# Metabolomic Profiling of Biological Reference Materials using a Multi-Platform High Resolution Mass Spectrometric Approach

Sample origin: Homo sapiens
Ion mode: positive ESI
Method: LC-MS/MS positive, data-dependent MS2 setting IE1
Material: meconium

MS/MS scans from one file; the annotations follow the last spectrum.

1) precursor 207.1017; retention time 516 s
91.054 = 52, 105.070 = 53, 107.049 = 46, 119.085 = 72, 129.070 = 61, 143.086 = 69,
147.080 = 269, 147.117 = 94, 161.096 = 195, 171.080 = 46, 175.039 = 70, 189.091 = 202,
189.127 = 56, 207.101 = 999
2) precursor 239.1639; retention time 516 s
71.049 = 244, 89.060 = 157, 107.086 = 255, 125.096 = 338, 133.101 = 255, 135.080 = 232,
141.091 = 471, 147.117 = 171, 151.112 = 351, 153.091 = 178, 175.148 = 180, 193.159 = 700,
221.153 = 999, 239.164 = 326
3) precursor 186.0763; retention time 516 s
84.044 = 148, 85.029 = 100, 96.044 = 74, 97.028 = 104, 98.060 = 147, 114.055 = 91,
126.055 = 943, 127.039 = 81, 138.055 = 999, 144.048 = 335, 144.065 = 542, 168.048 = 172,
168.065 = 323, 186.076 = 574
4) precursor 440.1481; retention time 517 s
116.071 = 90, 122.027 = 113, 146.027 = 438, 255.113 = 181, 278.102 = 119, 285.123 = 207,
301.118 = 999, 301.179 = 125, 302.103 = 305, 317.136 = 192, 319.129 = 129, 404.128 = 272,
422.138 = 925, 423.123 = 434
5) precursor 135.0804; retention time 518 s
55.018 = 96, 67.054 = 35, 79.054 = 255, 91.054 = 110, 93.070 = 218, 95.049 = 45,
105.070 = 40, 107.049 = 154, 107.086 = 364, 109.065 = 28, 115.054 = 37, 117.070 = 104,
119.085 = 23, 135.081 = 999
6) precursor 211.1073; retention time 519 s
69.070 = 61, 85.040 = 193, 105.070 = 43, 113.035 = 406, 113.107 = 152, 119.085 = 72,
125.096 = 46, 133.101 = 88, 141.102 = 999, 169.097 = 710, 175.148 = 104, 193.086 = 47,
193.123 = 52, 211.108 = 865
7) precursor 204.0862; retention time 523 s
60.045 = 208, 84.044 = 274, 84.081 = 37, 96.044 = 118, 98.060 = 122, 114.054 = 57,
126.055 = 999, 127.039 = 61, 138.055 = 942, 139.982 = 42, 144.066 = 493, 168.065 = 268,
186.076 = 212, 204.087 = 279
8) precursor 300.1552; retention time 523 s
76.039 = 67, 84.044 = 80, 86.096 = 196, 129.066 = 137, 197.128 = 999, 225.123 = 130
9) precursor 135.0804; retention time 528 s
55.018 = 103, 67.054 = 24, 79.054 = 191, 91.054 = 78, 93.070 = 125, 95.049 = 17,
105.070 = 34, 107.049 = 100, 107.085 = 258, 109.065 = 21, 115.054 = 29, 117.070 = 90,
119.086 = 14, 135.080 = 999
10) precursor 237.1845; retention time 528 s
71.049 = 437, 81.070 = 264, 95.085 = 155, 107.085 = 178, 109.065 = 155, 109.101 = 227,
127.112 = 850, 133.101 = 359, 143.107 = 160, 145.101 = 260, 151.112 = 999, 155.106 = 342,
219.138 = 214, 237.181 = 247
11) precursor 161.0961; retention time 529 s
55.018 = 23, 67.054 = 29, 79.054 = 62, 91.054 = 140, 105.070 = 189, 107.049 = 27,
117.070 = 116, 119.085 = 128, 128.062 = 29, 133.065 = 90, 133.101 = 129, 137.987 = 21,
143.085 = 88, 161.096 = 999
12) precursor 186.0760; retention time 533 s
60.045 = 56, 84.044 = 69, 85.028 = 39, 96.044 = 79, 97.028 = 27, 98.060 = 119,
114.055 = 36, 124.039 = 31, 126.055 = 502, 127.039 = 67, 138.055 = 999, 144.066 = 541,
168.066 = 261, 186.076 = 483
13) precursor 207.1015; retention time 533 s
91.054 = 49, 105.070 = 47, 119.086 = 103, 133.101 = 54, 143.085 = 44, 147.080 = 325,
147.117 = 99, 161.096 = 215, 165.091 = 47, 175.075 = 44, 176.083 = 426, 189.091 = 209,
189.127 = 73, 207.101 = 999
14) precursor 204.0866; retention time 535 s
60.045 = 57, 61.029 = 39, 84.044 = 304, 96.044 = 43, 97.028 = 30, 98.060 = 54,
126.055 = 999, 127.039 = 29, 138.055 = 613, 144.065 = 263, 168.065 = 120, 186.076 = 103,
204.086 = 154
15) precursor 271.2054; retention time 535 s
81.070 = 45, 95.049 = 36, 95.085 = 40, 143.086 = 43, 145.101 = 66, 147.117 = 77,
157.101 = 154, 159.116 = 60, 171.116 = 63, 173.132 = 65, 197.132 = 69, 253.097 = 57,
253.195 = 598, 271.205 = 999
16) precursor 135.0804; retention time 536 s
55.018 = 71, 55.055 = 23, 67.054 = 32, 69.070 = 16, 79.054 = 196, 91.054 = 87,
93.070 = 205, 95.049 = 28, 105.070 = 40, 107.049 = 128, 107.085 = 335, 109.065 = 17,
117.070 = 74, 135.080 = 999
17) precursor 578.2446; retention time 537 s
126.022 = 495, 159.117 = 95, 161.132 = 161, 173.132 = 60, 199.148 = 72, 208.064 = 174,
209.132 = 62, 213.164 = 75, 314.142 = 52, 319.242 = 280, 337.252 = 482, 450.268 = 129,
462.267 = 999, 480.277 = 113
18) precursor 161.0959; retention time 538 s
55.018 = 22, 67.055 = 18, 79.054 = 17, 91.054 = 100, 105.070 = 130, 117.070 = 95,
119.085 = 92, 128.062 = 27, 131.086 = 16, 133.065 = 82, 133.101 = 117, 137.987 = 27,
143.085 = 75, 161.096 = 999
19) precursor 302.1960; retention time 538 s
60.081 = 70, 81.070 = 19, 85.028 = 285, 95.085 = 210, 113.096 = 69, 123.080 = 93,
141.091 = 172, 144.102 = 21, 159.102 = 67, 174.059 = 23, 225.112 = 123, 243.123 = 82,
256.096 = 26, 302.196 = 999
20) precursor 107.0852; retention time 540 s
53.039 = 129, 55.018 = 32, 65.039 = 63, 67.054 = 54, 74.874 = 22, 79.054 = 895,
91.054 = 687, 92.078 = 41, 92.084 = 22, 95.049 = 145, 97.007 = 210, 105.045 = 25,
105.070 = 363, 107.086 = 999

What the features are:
1 (207.1017): Composition C12H15O3+; not identified further.
Peaks: 91.054 = C7H7+; 105.070 = C8H9+; 107.049 = C7H7O+; 119.085 = C9H11+; 129.070 = C10H9+; 143.086 = C11H11+; 147.080 = C10H11O+; 161.096 = C11H13O+; 171.080 = C12H11O+; 189.091 = C12H13O2+; 207.101 = C12H15O3+ precursor
2 (239.1639): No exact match. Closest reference: 2-(7-hydroxy-6-methyloctyl)-2H-furan-5-one, CC(O)C(C)CCCCCC1C=CC(=O)O1 ([M+H-H2O]+ 209.1536), shifted by +30.0106 (+CH2O). Ion formula C14H23O3+. The scaffold is a hypothesis.
Peaks: 107.086 = C8H11+; 125.096 = C8H13O+; 133.101 = C10H13+; 135.080 = C9H11O+; 141.091 = C8H13O2+; 147.117 = C11H15+; 151.112 = C10H15O+; 153.091 = C9H13O2+; 193.159 = C13H21O+; 221.153 = C14H21O2+; 239.164 = C14H23O3+ precursor
3 (186.0763): Composition C8H12NO4+; not identified further. Class: Organooxygen compounds. (p = 1.00).
Peaks: 84.044 = C4H6NO+; 85.029 = C4H5O2+; 96.044 = C5H6NO+; 97.028 = C5H5O2+; 98.060 = C5H8NO+; 114.055 = C5H8NO2+; 126.055 = C6H8NO2+; 127.039 = C6H7O3+; 138.055 = C7H8NO2+; 144.065 = C6H10NO3+; 168.065 = C8H10NO3+; 186.076 = C8H12NO4+ precursor
4 (440.1481): C19H26N3O7S+; most likely C19H25N3O7S as [M+H]+. No structure assigned.
Peaks: 116.071 = C5H10NO2+; 122.027 = C3H8NO2S+; 146.027 = C5H8NO2S+; 255.113 = C15H15N2O2+; 278.102 = C14H16NO5+; 285.123 = C16H17N2O3+; 301.118 = C16H17N2O4+; 301.179 = C17H23N3O2+•; 317.136 = C16H19N3O4+•; 319.129 = C16H19N2O5+; 404.128 = C19H22N3O5S+; 422.138 = C19H24N3O6S+; 423.123 = C19H23N2O7S+
5 (135.0804): Composition C9H11O+; not identified further.
Peaks: 55.018 = C3H3O+; 67.054 = C5H7+; 79.054 = C6H7+; 91.054 = C7H7+; 93.070 = C7H9+; 95.049 = C6H7O+; 105.070 = C8H9+; 107.049 = C7H7O+; 107.086 = C8H11+; 109.065 = C7H9O+; 117.070 = C9H9+; 135.081 = C9H11O+ precursor
6 (211.1073): Composition C10H15N2O3+; not identified further.
Peaks: 69.070 = C5H9+; 85.040 = C3H5N2O+; 105.070 = C8H9+; 113.035 = C4H5N2O2+; 113.107 = C6H13N2+; 119.085 = C9H11+; 125.096 = C8H13O+; 141.102 = C7H13N2O+; 169.097 = C8H13N2O2+; 211.108 = C10H15N2O3+ precursor
Candidates for C10H14N2O3 [M+H]+, with the chance of each: 1-acetyl-3-(2-methylpropylidene)piperazine-2,5-dione, CC(=O)N1CC(=O)NC(=CC(C)C)C1=O 0.15; something else 0.85
7 (204.0862): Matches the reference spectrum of N-acetylglucosamine. Formula C8H15NO6, ion [M+H-H2O]+, structure CC(=O)NC1C(O)OC(CO)C(O)C1O. The spectrum does not separate it from N-Acetyl-D-Mannosamine (CC(=O)NC(C=O)C(O)C(O)C(O)CO).
Peaks: 60.045 = C2H6NO+; 84.044 = C4H6NO+; 96.044 = C5H6NO+; 98.060 = C5H8NO+; 126.055 = C6H8NO2+; 127.039 = C6H7O3+; 138.055 = C7H8NO2+; 144.066 = C6H10NO3+; 168.065 = C8H10NO3+; 186.076 = C8H12NO4+; 204.087 = C8H14NO5+ precursor
8 (300.1552): C13H22N3O5+; most likely C13H21N3O5 as [M+H]+. No structure assigned. (p = 0.79).
Peaks: 76.039 = C2H6NO2+; 84.044 = C4H6NO+; 86.096 = C5H12N+; 129.066 = C5H9N2O2+; 197.128 = C10H17N2O2+; 225.123 = C11H17N2O3+
9 (135.0804): Composition C9H11O+; not identified further. (p = 1.00).
Peaks: 55.018 = C3H3O+; 67.054 = C5H7+; 79.054 = C6H7+; 91.054 = C7H7+; 93.070 = C7H9+; 95.049 = C6H7O+; 105.070 = C8H9+; 107.049 = C7H7O+; 107.085 = C8H11+; 109.065 = C7H9O+; 117.070 = C9H9+; 135.080 = C9H11O+ precursor
10 (237.1845): Composition C15H25O2+; not identified further.
Peaks: 71.049 = C4H7O+; 81.070 = C6H9+; 95.085 = C7H11+; 107.085 = C8H11+; 109.065 = C7H9O+; 109.101 = C8H13+; 127.112 = C8H15O+; 133.101 = C10H13+; 143.107 = C8H15O2+; 151.112 = C10H15O+; 155.106 = C9H15O2+
11 (161.0961): Composition C11H13O+; not identified further.
Peaks: 55.018 = C3H3O+; 67.054 = C5H7+; 79.054 = C6H7+; 91.054 = C7H7+; 105.070 = C8H9+; 107.049 = C7H7O+; 117.070 = C9H9+; 119.085 = C9H11+; 128.062 = C10H8+•; 133.065 = C9H9O+; 133.101 = C10H13+; 143.085 = C11H11+; 161.096 = C11H13O+ precursor
12 (186.0760): Composition C8H12NO4+; not identified further.
Peaks: 60.045 = C2H6NO+; 84.044 = C4H6NO+; 96.044 = C5H6NO+; 98.060 = C5H8NO+; 126.055 = C6H8NO2+; 127.039 = C6H7O3+; 138.055 = C7H8NO2+; 144.066 = C6H10NO3+; 168.066 = C8H10NO3+; 186.076 = C8H12NO4+ precursor
Candidates, with the chance of each: N-acetylglucosamine, CC(=O)NC1C(O)OC(CO)C(O)C1O as [M+H-2H2O]+ 0.30; N-Acetyl-D-Mannosamine, CC(=O)NC(C=O)C(O)C(O)C(O)CO as [M+H-2H2O]+ 0.13; CC(=O)NC1C2OCC(O2)C(O)C1O as [M+H-H2O]+ 0.09; 2-Acetamidoglucal, CC(=O)NC1=COC(CO)C(O)C1O as [M+H-H2O]+ 0.08; CC(=O)NC1=CC(O)C(CO)OC1O as [M+H-H2O]+ 0.06; something else 0.34
13 (207.1015): Composition C12H15O3+; not identified further. (p = 1.00).
Peaks: 91.054 = C7H7+; 105.070 = C8H9+; 119.086 = C9H11+; 133.101 = C10H13+; 143.085 = C11H11+; 147.080 = C10H11O+; 161.096 = C11H13O+; 165.091 = C10H13O2+; 175.075 = C11H11O2+; 176.083 = C11H12O2+•; 189.091 = C12H13O2+; 207.101 = C12H15O3+ precursor
14 (204.0866): Composition C8H14NO5+; not identified further.
Peaks: 60.045 = C2H6NO+; 84.044 = C4H6NO+; 96.044 = C5H6NO+; 98.060 = C5H8NO+; 126.055 = C6H8NO2+; 138.055 = C7H8NO2+; 144.065 = C6H10NO3+; 168.065 = C8H10NO3+; 186.076 = C8H12NO4+; 204.086 = C8H14NO5+ precursor
15 (271.2054): Composition C19H27O+; not identified further.
Peaks: 81.070 = C6H9+; 95.049 = C6H7O+; 95.085 = C7H11+; 143.086 = C11H11+; 145.101 = C11H13+; 147.117 = C11H15+; 157.101 = C12H13+; 159.116 = C12H15+; 173.132 = C13H17+; 197.132 = C15H17+; 253.195 = C19H25+; 271.205 = C19H27O+ precursor
16 (135.0804): Composition C9H11O+; not identified further. (p = 1.00).
Peaks: 55.018 = C3H3O+; 55.055 = C4H7+; 67.054 = C5H7+; 69.070 = C5H9+; 79.054 = C6H7+; 91.054 = C7H7+; 93.070 = C7H9+; 95.049 = C6H7O+; 105.070 = C8H9+; 107.049 = C7H7O+; 107.085 = C8H11+; 109.065 = C7H9O+; 117.070 = C9H9+; 135.080 = C9H11O+ precursor
17 (578.2446): Level 3: related to the [M+H]+ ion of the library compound, CC(CCC(=O)NCCS(=O)(=O)O)C1CCC2C3C(O)CC4CC(OS(=O)(=O)O)CCC4(C)C3CCC12C, with -H2 (-2.0157 Da). So [M+H]+ of C26H43NO9S2. Likely change: two fewer hydrogens (one more ring or double bond). Treat the relationship as a lead only.
Peaks: 126.022 = C2H8NO3S+; 159.117 = C12H15+; 161.132 = C12H17+; 173.132 = C13H17+; 199.148 = C15H19+; 208.064 = C7H14NO4S+; 209.132 = C16H17+; 213.164 = C16H21+; 314.142 = C15H24NO4S+; 319.242 = C24H31+; 337.252 = C24H33O+
18 (161.0959): Composition C11H13O+; not identified further.
Peaks: 55.018 = C3H3O+; 67.055 = C5H7+; 79.054 = C6H7+; 91.054 = C7H7+; 105.070 = C8H9+; 117.070 = C9H9+; 119.085 = C9H11+; 128.062 = C10H8+•; 131.086 = C10H11+; 133.065 = C9H9O+; 133.101 = C10H13+; 143.085 = C11H11+; 161.096 = C11H13O+ precursor
19 (302.1960): Lipid: CAR 8:1;O (C15H27NO5, [M+H]+).
Peaks: 60.081 = C3H10N+; 81.070 = C6H9+; 85.028 = C4H5O2+; 95.085 = C7H11+; 113.096 = C7H13O+; 123.080 = C8H11O+; 141.091 = C8H13O2+; 144.102 = C7H14NO2+; 159.102 = C8H15O3+; 225.112 = C12H17O4+; 243.123 = C12H19O5+; 302.196 = C15H28NO5+ precursor
20 (107.0852): Composition C8H11+; not identified further.
Peaks: 53.039 = C4H5+; 65.039 = C5H5+; 67.054 = C5H7+; 79.054 = C6H7+; 91.054 = C7H7+; 107.086 = C8H11+ precursor
Candidates for C8H12O [M+H-H2O]+, with the chance of each: 2,5-dimethylcyclohexa-2,4-dien-1-ol, CC1=CC=C(C)C(O)C1 0.07; 1,5-dimethylcyclohexa-2,4-dien-1-ol, CC1=CC=CC(C)(O)C1 0.06; 1,4-dimethylcyclohexa-2,4-dien-1-ol, CC1=CCC(C)(O)C=C1 0.05; something else 0.82
